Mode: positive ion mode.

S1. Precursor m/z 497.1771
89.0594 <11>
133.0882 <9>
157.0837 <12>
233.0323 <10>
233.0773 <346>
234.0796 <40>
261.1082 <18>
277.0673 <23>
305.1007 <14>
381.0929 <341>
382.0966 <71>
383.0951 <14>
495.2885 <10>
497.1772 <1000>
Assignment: Ion C25H30NaO9+, likely [M+Na]+ of C25H30O9; structure open. Confidence 0.92. Retention time: 5.7 min.
Annotated peaks: 497.1772 precursor | 381.0929 C19H18NaO7+ | 277.0673 C12H14NaO6+ | 261.1082 C13H18NaO4+ | 233.0773 C11H14NaO4+

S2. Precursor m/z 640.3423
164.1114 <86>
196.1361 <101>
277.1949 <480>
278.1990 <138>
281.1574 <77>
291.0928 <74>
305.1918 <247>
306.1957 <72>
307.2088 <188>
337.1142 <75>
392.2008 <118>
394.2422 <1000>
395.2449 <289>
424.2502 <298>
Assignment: Formula only (level 4): C33H43F2N7O4, [M+H]+. Retention time: 1.5 min.

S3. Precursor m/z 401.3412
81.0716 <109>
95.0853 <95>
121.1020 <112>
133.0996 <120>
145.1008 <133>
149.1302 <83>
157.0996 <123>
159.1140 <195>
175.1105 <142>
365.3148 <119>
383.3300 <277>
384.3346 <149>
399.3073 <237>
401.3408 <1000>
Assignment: Ion formula C27H45O2+; adduct and structure open. Confidence 1.00. Retention time: 9.0 min.
Ranked candidates for C27H44O2 [M+H]+: 7-Oxocholesterol, CC(C)CCCC(C)C1CCC2C3C(=O)C=C4CC(O)CCC4(C)C3CCC12C, p=26% | alfacalcidol, C=C1C(=CC=C2CCCC3(C)C2CCC3C(C)CCCC(C)C)CC(O)CC1O, p=10% | cholesta-5,7-dien-3beta,24S-diol, CC(C)C(O)CCC(C)C1CCC2C3=CC=C4CC(O)CCC4(C)C3CCC21C, p=4% | none of these, p=60%
Annotated peaks: 401.3408 precursor | 383.3300 C27H43O+ (loss of H2O) | 175.1105 C12H15O+ | 157.0996 C12H13+ | 145.1008 C11H13+ | 133.0996 C10H13+ | 121.1020 C9H13+ | 95.0853 C7H11+ | 81.0716 C6H9+

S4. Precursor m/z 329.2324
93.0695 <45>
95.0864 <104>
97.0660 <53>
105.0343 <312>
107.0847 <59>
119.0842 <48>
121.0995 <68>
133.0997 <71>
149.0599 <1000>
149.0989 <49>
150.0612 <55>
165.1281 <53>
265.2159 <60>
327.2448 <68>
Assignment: Ion formula C18H33O5+; adduct and structure open. Another ion of the same compound would help confirm this. Confidence 0.93. Retention time: 5.6 min.
Annotated peaks: 265.2159 C17H29O2+ (loss of CH2O2 + H2O) | 165.1281 C11H17O+ | 149.0599 C9H9O2+ | 133.0997 C10H13+ | 119.0842 C9H11+ | 107.0847 C8H11+ | 105.0343 C7H5O+ | 97.0660 C6H9O+ | 95.0864 C7H11+ | 93.0695 C7H9+

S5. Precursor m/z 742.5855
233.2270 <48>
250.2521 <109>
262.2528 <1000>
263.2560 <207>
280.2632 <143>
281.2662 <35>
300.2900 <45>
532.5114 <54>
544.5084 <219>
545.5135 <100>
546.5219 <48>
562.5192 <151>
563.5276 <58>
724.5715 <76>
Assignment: Ion C42H80NO9+, likely [M+H]+ of C42H79NO9; structure open. Confidence 1.00. Retention time: 10.0 min.
Annotated peaks: 724.5715 C42H78NO8+ (loss of H2O) | 562.5192 C36H68NO3+ | 546.5219 C36H68NO2+ | 544.5084 C36H66NO2+ | 532.5114 C35H66NO2+ | 300.2900 C18H38NO2+ | 280.2632 C18H34NO+ | 262.2528 C18H32N+ | 250.2521 C17H32N+ | 233.2270 C17H29+

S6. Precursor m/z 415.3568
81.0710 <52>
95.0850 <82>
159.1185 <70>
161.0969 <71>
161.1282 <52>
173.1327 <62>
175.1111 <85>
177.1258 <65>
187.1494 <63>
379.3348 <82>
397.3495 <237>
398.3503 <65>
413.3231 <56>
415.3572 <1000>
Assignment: Ion formula C28H47O2+; adduct and structure open. Confidence 0.99. Retention time: 9.2 min.
Ranked candidates for C28H46O2 [M+H]+: C=C1C(=CC=C2CCCC3(C)C2CCC3C(C)CCC(C)C(C)C)CC(O)CC1O, p=18% | CCC(CCCC1CCC2C3C(=O)C=C4CC(O)CCC4(C)C3CCC12C)C(C)C, p=10% | 7-Ketocampesterol, CC(C)C(C)CCC(C)C1CCC2C3C(=O)C=C4CC(O)CCC4(C)C3CCC12C, p=8% | CC(CCCC(C)(C)C)C1CCC2C3C(=O)C=C4CC(O)CCC4(C)C3CCC12C, p=8% | 24-methylenecholest-4-ene-3beta,6beta-diol, C=C(CCC(C)C1CCC2C3CC(O)C4=CC(O)CCC4(C)C3CCC12C)C(C)C, p=5% | none of these, p=51%
Annotated peaks: 415.3572 precursor | 397.3495 C28H45O+ (loss of H2O) | 379.3348 C28H43+ (loss of 2 H2O) | 187.1494 C14H19+ | 177.1258 C12H17O+ | 175.1111 C12H15O+ | 173.1327 C13H17+ | 161.0969 C11H13O+ | 159.1185 C12H15+ | 95.0850 C7H11+ | 81.0710 C6H9+

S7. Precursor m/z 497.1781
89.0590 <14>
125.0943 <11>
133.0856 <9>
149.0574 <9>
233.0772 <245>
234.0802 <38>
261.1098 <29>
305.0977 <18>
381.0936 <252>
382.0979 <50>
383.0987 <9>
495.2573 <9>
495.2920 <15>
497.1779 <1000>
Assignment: Ion C25H30NaO9+, likely [M+Na]+ of C25H30O9; structure open. Confidence 0.91. Retention time: 5.7 min.
Annotated peaks: 497.1779 precursor | 381.0936 C19H18NaO7+ | 305.0977 C14H18NaO6+ | 233.0772 C11H14NaO4+ | 125.0943 C6H14NaO+ | 89.0590 C4H9O2+

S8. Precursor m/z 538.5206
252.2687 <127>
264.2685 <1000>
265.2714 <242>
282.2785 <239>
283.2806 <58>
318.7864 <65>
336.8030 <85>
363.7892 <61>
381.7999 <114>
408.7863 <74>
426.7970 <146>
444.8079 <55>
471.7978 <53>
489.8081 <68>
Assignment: ceramide; Cer 18:1;O2/16:0; C34H67NO3; [M+H]+. Double-bond positions are not determined. Retention time: 10.8 min.
Annotated peaks: 282.2785 C18H36NO+ | 264.2685 C18H34N+ | 252.2687 C17H34N+

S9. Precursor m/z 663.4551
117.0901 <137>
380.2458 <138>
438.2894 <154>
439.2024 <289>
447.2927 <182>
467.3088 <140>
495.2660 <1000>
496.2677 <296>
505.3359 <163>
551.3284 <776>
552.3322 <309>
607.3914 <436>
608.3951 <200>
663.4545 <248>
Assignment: [M+H]+ of C42H63O4P. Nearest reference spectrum Tris(2,4-di-tert-butylphenyl)phosphate, CC(C)(C)c1ccc(OP(=O)(Oc2ccc(C(C)(C)C)cc2C(C)(C)C)Oc2ccc(C(C)(C)C)cc2C(C)(C)C)c(C(C)(C)C)c1; the fit is partial, so an isomer is as likely. Retention time: 11.4 min.
Annotated peaks: 663.4545 precursor | 607.3914 C38H56O4P+ (loss of C4H8) | 551.3284 C34H48O4P+ | 495.2660 C30H40O4P+ | 439.2024 C26H32O4P+

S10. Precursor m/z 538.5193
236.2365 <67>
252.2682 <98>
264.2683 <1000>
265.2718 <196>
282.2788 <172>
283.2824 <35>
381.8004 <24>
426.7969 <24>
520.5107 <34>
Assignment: Level 3: Cer 18:1;O2/16:0 | C34H67NO3 | [M+H]+. Retention time: 10.9 min.
Annotated peaks: 282.2788 C18H36NO+ | 264.2683 C18H34N+ | 252.2682 C17H34N+ | 236.2365 C16H30N+

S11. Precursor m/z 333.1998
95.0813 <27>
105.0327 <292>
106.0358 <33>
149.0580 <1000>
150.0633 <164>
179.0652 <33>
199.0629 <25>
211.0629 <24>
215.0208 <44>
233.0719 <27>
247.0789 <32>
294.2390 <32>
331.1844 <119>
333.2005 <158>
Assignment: Ion formula C18H30NaO4+; adduct and structure open. Another ion of the same compound would help confirm this. Confidence 0.92. Retention time: 6.0 min.
Annotated peaks: 333.2005 precursor | 149.0580 C7H10NaO2+

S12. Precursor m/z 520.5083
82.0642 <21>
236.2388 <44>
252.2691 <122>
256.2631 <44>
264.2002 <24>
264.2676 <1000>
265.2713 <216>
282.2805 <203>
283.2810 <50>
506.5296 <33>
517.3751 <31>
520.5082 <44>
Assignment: Fragments are those of a ceramide. Mass fits Cer 18:1;O2/16:0, C34H67NO3, as [M+H-H2O]+. Double-bond positions are not determined. Retention time: 10.9 min.
Annotated peaks: 520.5082 precursor | 282.2805 C18H36NO+ | 264.2676 C18H34N+ | 256.2631 C16H34NO+ | 252.2691 C17H34N+ | 236.2388 C16H30N+

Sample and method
Species: Homo sapiens
Instrument: maXis
Preparation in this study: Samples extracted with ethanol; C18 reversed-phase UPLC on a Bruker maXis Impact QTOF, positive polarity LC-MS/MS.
Sample metadata: clinical group: healthy late preterm infant; method: C18 RP-UPLC maXis Impact positive mode; material: feces
